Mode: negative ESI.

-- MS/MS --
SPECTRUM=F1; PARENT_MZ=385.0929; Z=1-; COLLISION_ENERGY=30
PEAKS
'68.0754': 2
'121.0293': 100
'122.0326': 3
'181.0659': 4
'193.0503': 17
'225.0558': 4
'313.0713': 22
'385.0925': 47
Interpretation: Likely formula C20H18O8 ([M-H]-, ion C20H17O8-). It comes off at 12.6 min.
Fragment ions: m/z 121.0293 C7H5O2- | m/z 193.0503 C10H9O4- | m/z 313.0713 C17H13O6- | m/z 385.0925 precursor

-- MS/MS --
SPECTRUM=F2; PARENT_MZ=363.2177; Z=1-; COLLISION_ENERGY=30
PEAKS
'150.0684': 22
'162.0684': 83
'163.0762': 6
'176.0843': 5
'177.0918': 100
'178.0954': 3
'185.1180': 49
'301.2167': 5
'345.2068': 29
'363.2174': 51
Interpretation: Composition C21H31O5-; not identified further. It comes off at 12.7 min.
Fragment ions: m/z 150.0684 C9H10O2-• | m/z 162.0684 C10H10O2-• | m/z 163.0762 C10H11O2- | m/z 177.0918 C11H13O2- | m/z 185.1180 C10H17O3- | m/z 301.2167 C20H29O2- | m/z 345.2068 C21H29O4- | m/z 363.2174 precursor

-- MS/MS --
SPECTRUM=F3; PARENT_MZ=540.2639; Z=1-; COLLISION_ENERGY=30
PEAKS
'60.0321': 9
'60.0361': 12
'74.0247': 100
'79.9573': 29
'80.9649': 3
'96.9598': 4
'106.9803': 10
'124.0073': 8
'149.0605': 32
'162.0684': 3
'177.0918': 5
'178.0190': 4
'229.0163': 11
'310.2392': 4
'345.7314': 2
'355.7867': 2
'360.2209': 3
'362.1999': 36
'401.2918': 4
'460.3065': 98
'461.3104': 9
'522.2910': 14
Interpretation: Likely formula C27H43NO8S ([M-H]-, ion C27H42NO8S-). Class: Carboxylic acids and derivatives. It comes off at 12.8 min.
Fragment ions: m/z 74.0247 C2H4NO2- | m/z 106.9803 C2H3O3S- | m/z 124.0073 C2H6NO3S- | m/z 149.0605 C9H9O2- | m/z 177.0918 C11H13O2- | m/z 362.1999 C17H32NO5S- | m/z 460.3065 C27H42NO5-

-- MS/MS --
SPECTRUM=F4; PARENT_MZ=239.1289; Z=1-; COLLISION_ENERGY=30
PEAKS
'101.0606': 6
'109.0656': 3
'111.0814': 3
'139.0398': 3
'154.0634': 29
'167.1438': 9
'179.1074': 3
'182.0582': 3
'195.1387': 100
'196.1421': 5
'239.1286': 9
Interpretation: Likely formula C13H20O4 ([M-H]-, ion C13H19O4-). It comes off at 12.7 min.
Fragment ions: m/z 101.0606 C5H9O2- | m/z 154.0634 C8H10O3-• | m/z 167.1438 C11H19O- | m/z 195.1387 C12H19O2- | m/z 239.1286 precursor
Ranked candidates for C13H20O4 [M-H]-: CC(C)CC(=O)C1=C(O)C(CC(C)C)OC1=O: 7% | CC(C)(C)C(=O)C1(O)OC(=O)C=C1C(C)(C)C (in silico): 7% | other: 86%

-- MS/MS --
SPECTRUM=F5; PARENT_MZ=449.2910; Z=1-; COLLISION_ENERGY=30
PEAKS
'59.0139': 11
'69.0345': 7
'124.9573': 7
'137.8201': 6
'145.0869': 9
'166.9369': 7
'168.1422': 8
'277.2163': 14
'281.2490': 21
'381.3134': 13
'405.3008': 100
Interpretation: Unknown. It comes off at 12.6 min.

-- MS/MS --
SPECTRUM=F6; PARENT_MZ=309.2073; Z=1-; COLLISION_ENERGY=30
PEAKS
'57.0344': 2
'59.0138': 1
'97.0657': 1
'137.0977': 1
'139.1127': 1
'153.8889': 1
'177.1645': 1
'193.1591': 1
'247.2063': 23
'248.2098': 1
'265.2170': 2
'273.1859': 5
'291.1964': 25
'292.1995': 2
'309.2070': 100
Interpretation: Likely formula C18H30O4 ([M-H]-, ion C18H29O4-). Class: Fatty Acyls. It comes off at 13.0 min.
Fragment ions: m/z 57.0344 C3H5O- | m/z 247.2063 C17H27O- | m/z 265.2170 C17H29O2- | m/z 273.1859 C18H25O2- | m/z 291.1964 C18H27O3- | m/z 309.2070 precursor

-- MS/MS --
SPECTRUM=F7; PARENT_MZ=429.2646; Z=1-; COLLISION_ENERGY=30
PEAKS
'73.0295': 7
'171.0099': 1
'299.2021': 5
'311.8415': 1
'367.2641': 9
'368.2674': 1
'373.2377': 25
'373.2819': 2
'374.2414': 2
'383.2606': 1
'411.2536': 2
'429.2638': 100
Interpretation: Likely formula C26H38O5 ([M-H]-, ion C26H37O5-). It comes off at 12.6 min.
Fragment ions: m/z 73.0295 C3H5O2- | m/z 299.2021 C20H27O2- | m/z 367.2641 C25H35O2- | m/z 373.2377 C23H33O4- | m/z 411.2536 C26H35O4- | m/z 429.2638 precursor

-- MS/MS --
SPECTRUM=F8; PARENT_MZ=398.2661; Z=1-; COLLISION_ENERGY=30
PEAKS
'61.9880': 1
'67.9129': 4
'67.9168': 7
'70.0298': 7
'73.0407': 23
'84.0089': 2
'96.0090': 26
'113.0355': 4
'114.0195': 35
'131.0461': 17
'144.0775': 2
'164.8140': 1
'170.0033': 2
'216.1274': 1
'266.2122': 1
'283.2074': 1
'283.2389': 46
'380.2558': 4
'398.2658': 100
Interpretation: Composition C20H36N3O5-; not identified further. Class: Carboxylic acids and derivatives. It comes off at 12.9 min.
Fragment ions: m/z 70.0298 C3H4NO- | m/z 73.0407 C2H5N2O- | m/z 96.0090 C4H2NO2- | m/z 113.0355 C4H5N2O2- | m/z 114.0195 C4H4NO3- | m/z 131.0461 C4H7N2O3- | m/z 283.2389 C16H31N2O2- | m/z 380.2558 C20H34N3O4- | m/z 398.2658 precursor

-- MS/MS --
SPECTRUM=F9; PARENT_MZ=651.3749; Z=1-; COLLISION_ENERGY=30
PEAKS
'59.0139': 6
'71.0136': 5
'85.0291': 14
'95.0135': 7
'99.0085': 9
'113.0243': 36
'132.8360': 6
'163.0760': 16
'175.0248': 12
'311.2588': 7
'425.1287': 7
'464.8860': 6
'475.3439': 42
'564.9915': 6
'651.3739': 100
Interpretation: Composition C35H55O11-; not identified further. It comes off at 12.7 min.
Fragment ions: m/z 59.0139 C2H3O2- | m/z 71.0136 C3H3O2- | m/z 85.0291 C4H5O2- | m/z 95.0135 C5H3O2- | m/z 99.0085 C4H3O3- | m/z 113.0243 C5H5O3- | m/z 163.0760 C10H11O2- | m/z 175.0248 C6H7O6- | m/z 311.2588 C19H35O3- | m/z 475.3439 C29H47O5- | m/z 651.3739 precursor

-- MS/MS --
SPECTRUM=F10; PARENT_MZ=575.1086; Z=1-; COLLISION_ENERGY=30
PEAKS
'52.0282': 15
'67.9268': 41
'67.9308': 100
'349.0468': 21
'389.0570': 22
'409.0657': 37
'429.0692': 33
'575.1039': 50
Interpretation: Not annotated. It comes off at 12.9 min.

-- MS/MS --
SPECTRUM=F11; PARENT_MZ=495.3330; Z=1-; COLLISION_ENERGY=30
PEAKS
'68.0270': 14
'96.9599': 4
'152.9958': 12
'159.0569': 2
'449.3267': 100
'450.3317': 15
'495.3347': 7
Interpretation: Composition C28H47O7-; not identified further. Class: Steroids and steroid derivatives. It comes off at 13.2 min.
Fragment ions: m/z 449.3267 C27H45O5- | m/z 495.3347 precursor

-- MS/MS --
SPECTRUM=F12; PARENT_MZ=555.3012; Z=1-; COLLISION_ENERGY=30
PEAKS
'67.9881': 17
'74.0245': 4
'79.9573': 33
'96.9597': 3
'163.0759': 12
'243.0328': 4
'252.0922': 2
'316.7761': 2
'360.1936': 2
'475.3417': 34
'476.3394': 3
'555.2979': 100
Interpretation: Likely formula C29H48O8S ([M-H]-, ion C29H47O8S-). It comes off at 13.1 min.
Fragment ions: m/z 96.9597 HO4S- | m/z 163.0759 C10H11O2- | m/z 243.0328 C10H11O5S- | m/z 475.3417 C29H47O5- | m/z 555.2979 precursor

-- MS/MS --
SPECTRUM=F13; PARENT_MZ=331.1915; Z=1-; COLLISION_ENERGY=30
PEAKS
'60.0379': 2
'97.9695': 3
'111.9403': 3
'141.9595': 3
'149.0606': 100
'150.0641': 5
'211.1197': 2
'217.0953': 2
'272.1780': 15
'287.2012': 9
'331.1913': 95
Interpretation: Likely formula C20H28O4 ([M-H]-, ion C20H27O4-). It comes off at 12.8 min.
Fragment ions: m/z 149.0606 C9H9O2- | m/z 272.1780 C18H24O2-• | m/z 287.2012 C19H27O2- | m/z 331.1913 precursor
Ranked candidates for C20H28O4 [M-H]-: 7'-carboxy-gamma-tocotrienol, CC(=CCCC1(C)CCc2cc(O)c(C)c(C)c2O1)CCC(=O)O: 39% | CCOC(=O)C(C)=CCCC1(C)CCc2cc(O)c(C)c(C)c2O1: 20% | CC(C)=CCc1c(O)c(C)c(C)c2c1CCC(C)(CCC(=O)O)O2: 4% | other: 37%

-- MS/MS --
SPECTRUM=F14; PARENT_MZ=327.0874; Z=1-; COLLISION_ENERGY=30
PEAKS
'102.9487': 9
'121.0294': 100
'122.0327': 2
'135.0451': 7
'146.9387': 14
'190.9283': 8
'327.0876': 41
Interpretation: Composition C18H15O6-; not identified further. It comes off at 12.5 min.
Fragment ions: m/z 121.0294 C7H5O2- | m/z 135.0451 C8H7O2- | m/z 327.0876 precursor
Ranked candidates for C18H16O6 [M-H]-: 4-[[3-(4-formylphenoxy)-1,4-dioxan-2-yl]oxy]benzaldehyde, O=Cc1ccc(OC2OCCOC2Oc2ccc(C=O)cc2)cc1: 7% | COC(=O)c1ccc(COC(=O)c2ccc(C(=O)OC)cc2)cc1: 5% | (5-benzoyloxy-1,4-dioxan-2-yl) benzoate, O=C(OC1COC(OC(=O)c2ccccc2)CO1)c1ccccc1: 4% | [(3R,4R,5R)-4-benzoyloxy-5-hydroxyoxolan-3-yl] benzoate, O=C(OC1COC(O)C1OC(=O)c1ccccc1)c1ccccc1: 4% | other: 80%

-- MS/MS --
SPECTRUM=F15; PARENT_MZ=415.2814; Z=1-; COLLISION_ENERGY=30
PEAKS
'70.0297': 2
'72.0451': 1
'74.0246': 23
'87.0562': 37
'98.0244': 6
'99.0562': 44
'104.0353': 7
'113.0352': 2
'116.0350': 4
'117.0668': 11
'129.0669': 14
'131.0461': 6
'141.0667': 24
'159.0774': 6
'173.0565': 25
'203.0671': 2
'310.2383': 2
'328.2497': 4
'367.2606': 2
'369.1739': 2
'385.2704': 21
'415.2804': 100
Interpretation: Likely formula C21H40N2O6 ([M-H]-, ion C21H39N2O6-). Class: Carboxylic acids and derivatives. It comes off at 13.1 min.
Fragment ions: m/z 74.0246 C2H4NO2- | m/z 87.0562 C3H7N2O- | m/z 98.0244 C4H4NO2- | m/z 99.0562 C4H7N2O- | m/z 104.0353 C3H6NO3- | m/z 113.0352 C4H5N2O2- | m/z 116.0350 C4H6NO3- | m/z 117.0668 C4H9N2O2- | m/z 129.0669 C5H9N2O2- | m/z 131.0461 C4H7N2O3- | m/z 141.0667 C6H9N2O2- | m/z 159.0774 C6H11N2O3- | m/z 173.0565 C6H9N2O4- | m/z 203.0671 C7H11N2O5- | m/z 310.2383 C18H32NO3- | m/z 328.2497 C18H34NO4- | m/z 367.2606 C20H35N2O4- | m/z 385.2704 C20H37N2O5- | m/z 415.2804 precursor
Ranked candidates for C21H40N2O6 [M-H]-: CCCCCCCCCCCCCC(O)CC(=O)NCC(=O)NC(CO)C(=O)O (in silico): 15% | CC(C)CCCCCCCCCCC(O)CC(=O)NCC(=O)NC(CO)C(=O)O (in silico): 3% | other: 82%

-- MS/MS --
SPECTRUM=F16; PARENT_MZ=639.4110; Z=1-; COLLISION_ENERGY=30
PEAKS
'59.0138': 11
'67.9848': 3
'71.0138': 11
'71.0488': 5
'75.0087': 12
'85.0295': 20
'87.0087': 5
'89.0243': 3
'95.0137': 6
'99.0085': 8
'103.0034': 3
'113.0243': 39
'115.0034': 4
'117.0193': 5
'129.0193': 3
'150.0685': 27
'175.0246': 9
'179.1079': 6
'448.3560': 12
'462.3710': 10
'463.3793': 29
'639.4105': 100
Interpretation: Composition C35H59O10-; not identified further. It comes off at 12.8 min.
Fragment ions: m/z 59.0138 C2H3O2- | m/z 71.0138 C3H3O2- | m/z 75.0087 C2H3O3- | m/z 85.0295 C4H5O2- | m/z 87.0087 C3H3O3- | m/z 89.0243 C3H5O3- | m/z 95.0137 C5H3O2- | m/z 99.0085 C4H3O3- | m/z 103.0034 C3H3O4- | m/z 113.0243 C5H5O3- | m/z 115.0034 C4H3O4- | m/z 117.0193 C4H5O4- | m/z 129.0193 C5H5O4- | m/z 150.0685 C9H10O2-• | m/z 175.0246 C6H7O6- | m/z 179.1079 C11H15O2- | m/z 448.3560 C28H48O4-• | m/z 462.3710 C29H50O4-• | m/z 463.3793 C29H51O4- | m/z 639.4105 precursor

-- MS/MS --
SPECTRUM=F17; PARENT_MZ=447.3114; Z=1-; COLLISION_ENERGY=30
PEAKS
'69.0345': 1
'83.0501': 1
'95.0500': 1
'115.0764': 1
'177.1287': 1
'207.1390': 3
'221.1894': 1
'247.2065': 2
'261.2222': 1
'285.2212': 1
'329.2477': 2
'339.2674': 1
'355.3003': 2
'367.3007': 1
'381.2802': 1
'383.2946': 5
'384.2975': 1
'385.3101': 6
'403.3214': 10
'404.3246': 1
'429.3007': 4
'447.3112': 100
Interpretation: Likely formula C27H44O5 ([M-H]-, ion C27H43O5-). Class: Steroids and steroid derivatives. It comes off at 13.2 min.
Fragment ions: m/z 69.0345 C4H5O- | m/z 83.0501 C5H7O- | m/z 95.0500 C6H7O- | m/z 115.0764 C6H11O2- | m/z 177.1287 C12H17O- | m/z 207.1390 C13H19O2- | m/z 247.2065 C17H27O- | m/z 261.2222 C18H29O- | m/z 285.2212 C20H29O- | m/z 329.2477 C22H33O2- | m/z 355.3003 C25H39O- | m/z 367.3007 C26H39O- | m/z 381.2802 C26H37O2- | m/z 383.2946 C26H39O2- | m/z 385.3101 C26H41O2- | m/z 403.3214 C26H43O3- | m/z 429.3007 C27H41O4- | m/z 447.3112 precursor
Ranked candidates for C27H44O5 [M-H]-: CC(=CCCC(C)C1CCC2C3C(O)CC4CC(O)CCC4(C)C3CC(O)C12C)C(=O)O: 15% | other: 85%

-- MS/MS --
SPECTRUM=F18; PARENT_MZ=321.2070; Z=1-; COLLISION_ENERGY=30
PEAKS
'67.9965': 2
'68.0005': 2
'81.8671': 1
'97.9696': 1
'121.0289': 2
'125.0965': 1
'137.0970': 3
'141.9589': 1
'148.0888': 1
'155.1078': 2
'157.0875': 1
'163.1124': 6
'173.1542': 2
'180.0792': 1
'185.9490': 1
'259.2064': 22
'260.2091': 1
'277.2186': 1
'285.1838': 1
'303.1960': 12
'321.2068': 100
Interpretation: Likely formula C19H30O4 ([M-H]-, ion C19H29O4-). It comes off at 12.5 min.
Fragment ions: m/z 121.0289 C7H5O2- | m/z 125.0965 C8H13O- | m/z 137.0970 C9H13O- | m/z 155.1078 C9H15O2- | m/z 157.0875 C8H13O3- | m/z 163.1124 C11H15O- | m/z 173.1542 C10H21O2- | m/z 259.2064 C18H27O- | m/z 303.1960 C19H27O3- | m/z 321.2068 precursor

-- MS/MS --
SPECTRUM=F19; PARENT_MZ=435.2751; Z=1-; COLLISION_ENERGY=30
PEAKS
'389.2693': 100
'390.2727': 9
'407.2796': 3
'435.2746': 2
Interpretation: Composition C25H39O6-; not identified further. Class: Steroids and steroid derivatives. It comes off at 12.6 min.
Fragment ions: m/z 389.2693 C24H37O4- | m/z 435.2746 precursor

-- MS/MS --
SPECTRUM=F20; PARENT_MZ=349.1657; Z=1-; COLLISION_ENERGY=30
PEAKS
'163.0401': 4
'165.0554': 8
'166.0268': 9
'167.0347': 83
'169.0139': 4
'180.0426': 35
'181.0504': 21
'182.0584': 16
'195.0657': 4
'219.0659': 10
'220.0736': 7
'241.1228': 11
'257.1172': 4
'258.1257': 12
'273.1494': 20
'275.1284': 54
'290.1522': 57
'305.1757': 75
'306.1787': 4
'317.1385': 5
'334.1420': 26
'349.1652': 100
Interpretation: Composition C19H25O6-; not identified further. Class: Prenol lipids. It comes off at 12.7 min.
Fragment ions: m/z 163.0401 C9H7O3- | m/z 165.0554 C9H9O3- | m/z 166.0268 C8H6O4-• | m/z 167.0347 C8H7O4- | m/z 169.0139 C7H5O5- | m/z 180.0426 C9H8O4-• | m/z 181.0504 C9H9O4- | m/z 182.0584 C9H10O4-• | m/z 195.0657 C10H11O4- | m/z 219.0659 C12H11O4- | m/z 241.1228 C16H17O2- | m/z 257.1172 C16H17O3- | m/z 258.1257 C16H18O3-• | m/z 273.1494 C17H21O3- | m/z 275.1284 C16H19O4- | m/z 290.1522 C17H22O4-• | m/z 305.1757 C18H25O4- | m/z 317.1385 C18H21O5- | m/z 334.1420 C18H22O6-• | m/z 349.1652 precursor

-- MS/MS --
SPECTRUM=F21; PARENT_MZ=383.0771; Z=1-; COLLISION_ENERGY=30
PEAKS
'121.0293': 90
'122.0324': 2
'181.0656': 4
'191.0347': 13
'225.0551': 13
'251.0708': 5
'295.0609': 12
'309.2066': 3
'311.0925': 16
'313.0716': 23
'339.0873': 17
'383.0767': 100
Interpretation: Likely formula C20H16O8 ([M-H]-, ion C20H15O8-). It comes off at 12.7 min.
Fragment ions: m/z 121.0293 C7H5O2- | m/z 181.0656 C13H9O- | m/z 191.0347 C10H7O4- | m/z 225.0551 C14H9O3- | m/z 251.0708 C16H11O3- | m/z 295.0609 C17H11O5- | m/z 311.0925 C18H15O5- | m/z 313.0716 C17H13O6- | m/z 339.0873 C19H15O6- | m/z 383.0767 precursor
Ranked candidates for C20H16O8 [M-H]-: O=C1OCCOC(=O)c2ccc(cc2)C(=O)OCCOC(=O)c2ccc1cc2: 34% | O=C1OCCOC(=O)c2ccccc2C(=O)OCCOC(=O)c2ccccc21: 15% | O=C1OCCOC(=O)c2cccc(c2)C(=O)OCCOC(=O)c2cccc1c2: 9% | other: 42%

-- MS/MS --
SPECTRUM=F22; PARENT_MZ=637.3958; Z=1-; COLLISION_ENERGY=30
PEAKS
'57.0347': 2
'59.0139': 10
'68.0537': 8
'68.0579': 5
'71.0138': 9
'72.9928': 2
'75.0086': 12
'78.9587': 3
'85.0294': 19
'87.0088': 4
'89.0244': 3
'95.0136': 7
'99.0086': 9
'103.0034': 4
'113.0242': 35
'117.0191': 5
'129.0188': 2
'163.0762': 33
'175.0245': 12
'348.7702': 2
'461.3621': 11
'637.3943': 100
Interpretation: Composition C35H57O10-; not identified further. It comes off at 12.8 min.
Fragment ions: m/z 57.0347 C3H5O- | m/z 59.0139 C2H3O2- | m/z 71.0138 C3H3O2- | m/z 72.9928 C2HO3- | m/z 75.0086 C2H3O3- | m/z 85.0294 C4H5O2- | m/z 87.0088 C3H3O3- | m/z 89.0244 C3H5O3- | m/z 95.0136 C5H3O2- | m/z 99.0086 C4H3O3- | m/z 103.0034 C3H3O4- | m/z 113.0242 C5H5O3- | m/z 117.0191 C4H5O4- | m/z 129.0188 C5H5O4- | m/z 163.0762 C10H11O2- | m/z 175.0245 C6H7O6- | m/z 461.3621 C29H49O4- | m/z 637.3943 precursor

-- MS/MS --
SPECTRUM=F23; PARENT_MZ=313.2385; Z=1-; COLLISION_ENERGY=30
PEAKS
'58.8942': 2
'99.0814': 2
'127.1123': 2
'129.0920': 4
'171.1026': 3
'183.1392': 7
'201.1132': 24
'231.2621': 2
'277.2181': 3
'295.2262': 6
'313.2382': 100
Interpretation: Likely formula C18H34O4 ([M-H]-, ion C18H33O4-). It comes off at 12.9 min.
Fragment ions: m/z 99.0814 C6H11O- | m/z 127.1123 C8H15O- | m/z 129.0920 C7H13O2- | m/z 171.1026 C9H15O3- | m/z 183.1392 C11H19O2- | m/z 201.1132 C10H17O4- | m/z 313.2382 precursor

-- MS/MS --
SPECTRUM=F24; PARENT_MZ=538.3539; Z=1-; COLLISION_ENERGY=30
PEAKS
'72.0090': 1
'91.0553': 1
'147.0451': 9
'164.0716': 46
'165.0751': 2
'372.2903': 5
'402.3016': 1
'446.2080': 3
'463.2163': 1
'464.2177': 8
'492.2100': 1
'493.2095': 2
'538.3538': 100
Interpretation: Level 2: Phenylalanine conjugated chenodeoxycholic acid | C33H49NO5 | [M-H]- | CC(CCC(=O)NC(Cc1ccccc1)C(=O)O)C1CCC2C3C(O)CC4CC(O)CCC4(C)C3CCC12C The spectrum does not separate it from Phe-HDCA (CC(CCC(=O)NC(Cc1ccccc1)C(=O)O)C1CCC2C3CC(O)C4CC(O)CCC4(C)C3CCC12C). It comes off at 13.1 min.
Fragment ions: m/z 147.0451 C9H7O2- | m/z 164.0716 C9H10NO2- | m/z 372.2903 C24H38NO2- | m/z 402.3016 C25H40NO3- | m/z 538.3538 precursor

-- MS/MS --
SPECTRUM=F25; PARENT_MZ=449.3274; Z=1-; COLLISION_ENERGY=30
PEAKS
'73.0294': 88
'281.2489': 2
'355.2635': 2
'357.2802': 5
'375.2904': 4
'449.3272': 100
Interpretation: Composition C27H45O5-; not identified further. Class: Steroids and steroid derivatives. It comes off at 12.9 min.
Fragment ions: m/z 73.0294 C3H5O2- | m/z 357.2802 C24H37O2- | m/z 375.2904 C24H39O3- | m/z 449.3272 precursor

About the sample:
Instrument: Thermo Scientific Q Exactive Plus
